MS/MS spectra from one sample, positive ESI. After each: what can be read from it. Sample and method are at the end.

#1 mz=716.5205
strong (>30%): 81.070 [C6H9+] 95.085 [C7H11+] 306.278 [C20H36NO+] 575.502 [C37H67O4+]
medium (5-30%): 57.070 [C4H9+] 67.054 [C5H7+] 71.085 [C5H11+] 83.085 [C6H11+] 85.101 [C6H13+] 109.101 [C8H13+] 282.278 [C18H36NO+] 307.282 313.273 [C19H37O3+] 576.505
Interpretation: Lipid: PE 34:2 (C39H74NO8P, [M+H]+). It comes off at 570 s.

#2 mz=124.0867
strong (>30%): 124.087 [precursor]
medium (5-30%): 83.060 [C4H7N2+]
weak (<5%): 55.018 56.050 [C3H6N+] 67.054 [C5H7+] 79.054 80.049 [C5H6N+] 81.045 [C4H5N2+] 81.070 82.065 [C5H8N+] 84.044 96.044 97.076 [C5H9N2+] 107.060 [C6H7N2+]
Interpretation: Ion formula C6H10N3+; adduct and structure open. Likely class: Diazines. It comes off at 573 s.

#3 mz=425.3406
strong (>30%): 69.070 [C5H9+] 81.070 [C6H9+] 85.065 [C5H9O+] 95.085 [C7H11+] 107.085 [C8H11+] 109.101 [C8H13+] 121.101 123.117 [C9H15+] 135.117 [C10H15+] 149.132 [C11H17+] 177.164 [C13H21+] 269.190 [C19H25O+]
medium (5-30%): 165.091 [C10H13O2+] 353.283 [C25H37O+]
Interpretation: Ion formula C29H45O2+; adduct and structure open. It comes off at 578 s.

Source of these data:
Sample origin: Alternaria
Mass spectrometer: Q Exactive
Preparation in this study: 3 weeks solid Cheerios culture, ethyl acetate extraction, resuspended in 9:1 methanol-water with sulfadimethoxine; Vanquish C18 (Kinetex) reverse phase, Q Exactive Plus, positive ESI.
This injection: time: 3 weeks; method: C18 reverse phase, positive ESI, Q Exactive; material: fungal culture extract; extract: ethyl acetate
Title: Chemical and Genetic Fungal Diversity
MassIVE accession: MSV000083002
